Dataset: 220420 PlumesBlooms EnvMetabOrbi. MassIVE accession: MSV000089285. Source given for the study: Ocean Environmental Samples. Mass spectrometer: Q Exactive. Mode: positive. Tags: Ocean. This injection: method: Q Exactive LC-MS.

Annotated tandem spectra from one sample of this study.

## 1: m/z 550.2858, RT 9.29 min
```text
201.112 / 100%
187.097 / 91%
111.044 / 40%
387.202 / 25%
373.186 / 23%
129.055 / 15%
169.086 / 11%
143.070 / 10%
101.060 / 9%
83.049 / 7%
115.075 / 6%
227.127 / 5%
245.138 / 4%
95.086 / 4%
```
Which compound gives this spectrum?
C25H44NO12+; most likely C25H40O12 as [M+NH4]+. No structure assigned. Likely class: Carboxylic acids and derivatives. Estimated probability 0.99.

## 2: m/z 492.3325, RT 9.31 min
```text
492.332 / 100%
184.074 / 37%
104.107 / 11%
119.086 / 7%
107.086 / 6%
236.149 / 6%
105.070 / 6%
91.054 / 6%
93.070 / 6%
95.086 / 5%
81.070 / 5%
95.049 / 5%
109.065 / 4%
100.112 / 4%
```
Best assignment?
lyso-DGTS or lyso-DGTA betaine lipid; LDGTS 18:5; C28H45NO6; [M+H]+. The chain is known only by its carbons and double bonds.

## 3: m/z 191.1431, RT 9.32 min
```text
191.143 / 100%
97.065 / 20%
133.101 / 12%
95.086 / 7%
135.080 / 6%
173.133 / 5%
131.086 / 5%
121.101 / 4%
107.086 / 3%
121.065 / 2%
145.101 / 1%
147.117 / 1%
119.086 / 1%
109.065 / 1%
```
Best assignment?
Composition C13H19O+; not identified further. Estimated probability 1.00.

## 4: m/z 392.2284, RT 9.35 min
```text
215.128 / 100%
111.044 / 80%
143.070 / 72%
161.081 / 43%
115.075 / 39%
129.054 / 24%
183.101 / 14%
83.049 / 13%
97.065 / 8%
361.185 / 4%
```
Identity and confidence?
Fragment formulas: 215.128 C11H19O4+, 161.081 C7H13O4+, 143.070 C7H11O3+, 111.044 C6H7O2+. C18H34NO8+; most likely C18H30O8 as [M+NH4]+. No structure assigned. Estimated probability 1.00.
Ranked candidates for C18H30O8 [M+NH4]+: COC(=O)CCCCC(=O)OCCCCOC(=O)CCCCC(=O)OC 31%; none of these 69%

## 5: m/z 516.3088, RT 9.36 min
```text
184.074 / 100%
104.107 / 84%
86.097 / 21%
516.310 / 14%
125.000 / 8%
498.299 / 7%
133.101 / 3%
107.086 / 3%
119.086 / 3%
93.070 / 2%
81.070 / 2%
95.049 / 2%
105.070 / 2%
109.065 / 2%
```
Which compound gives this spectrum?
Fragment formulas: 184.074 C5H15NO4P+, 104.107 C5H14NO+. LPC 18:4, C26H46NO7P, [M+H]+; lysophosphatidylcholine by its class-specific fragments.

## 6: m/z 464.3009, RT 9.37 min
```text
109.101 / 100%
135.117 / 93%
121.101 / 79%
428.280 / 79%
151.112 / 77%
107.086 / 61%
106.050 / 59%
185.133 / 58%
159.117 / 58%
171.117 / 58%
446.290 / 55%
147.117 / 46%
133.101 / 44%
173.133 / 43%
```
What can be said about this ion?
Composition C26H42NO6+; not identified further. Estimated probability 1.00.

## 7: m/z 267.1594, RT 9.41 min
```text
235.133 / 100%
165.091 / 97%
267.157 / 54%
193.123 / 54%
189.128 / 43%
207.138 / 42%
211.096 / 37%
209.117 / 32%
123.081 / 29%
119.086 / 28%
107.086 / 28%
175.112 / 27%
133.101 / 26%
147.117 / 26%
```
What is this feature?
No annotation.

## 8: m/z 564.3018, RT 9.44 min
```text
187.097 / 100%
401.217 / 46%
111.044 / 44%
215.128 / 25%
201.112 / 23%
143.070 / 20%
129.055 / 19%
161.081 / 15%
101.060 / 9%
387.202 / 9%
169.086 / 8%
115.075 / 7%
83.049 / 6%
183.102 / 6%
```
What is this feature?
Assigned ions: 401.217 C20H33O8+, 215.128 C11H19O4+, 201.112 C10H17O4+, 187.097 C9H15O4+, 143.070 C7H11O3+, 111.044 C6H7O2+. C26H46NO12+; most likely C26H42O12 as [M+NH4]+. No structure assigned. Likely class: Carboxylic acids and derivatives. Estimated probability 0.99.

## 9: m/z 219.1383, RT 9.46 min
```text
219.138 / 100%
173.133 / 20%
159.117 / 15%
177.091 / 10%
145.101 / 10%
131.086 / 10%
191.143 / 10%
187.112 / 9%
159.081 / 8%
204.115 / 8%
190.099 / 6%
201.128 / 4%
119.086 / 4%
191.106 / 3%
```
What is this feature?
Composition C14H19O2+; not identified further. Estimated probability 1.00.

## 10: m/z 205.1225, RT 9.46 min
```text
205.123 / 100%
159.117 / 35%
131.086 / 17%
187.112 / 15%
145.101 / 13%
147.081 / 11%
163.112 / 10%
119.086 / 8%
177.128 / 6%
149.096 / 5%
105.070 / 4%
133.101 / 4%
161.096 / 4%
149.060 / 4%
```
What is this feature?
Composition C13H17O2+; not identified further. Estimated probability 1.00.

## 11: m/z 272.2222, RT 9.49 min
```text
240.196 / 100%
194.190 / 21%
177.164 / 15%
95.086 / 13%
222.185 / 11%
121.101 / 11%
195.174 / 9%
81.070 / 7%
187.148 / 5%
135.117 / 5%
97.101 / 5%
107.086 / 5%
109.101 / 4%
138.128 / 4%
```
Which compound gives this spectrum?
Composition C15H30NO3+; not identified further. Estimated probability 1.00.

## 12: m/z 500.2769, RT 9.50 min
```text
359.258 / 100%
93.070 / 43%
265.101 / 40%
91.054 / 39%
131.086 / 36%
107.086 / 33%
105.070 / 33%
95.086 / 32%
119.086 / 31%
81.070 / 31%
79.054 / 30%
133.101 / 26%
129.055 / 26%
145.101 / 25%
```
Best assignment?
Assigned ions: 359.258 C23H35O3+, 265.101 C21H13+, 93.070 C7H9+, 91.054 C7H7+. [M+H]+ of LPE 20:5, C25H42NO7P (rule-based lipid annotation).
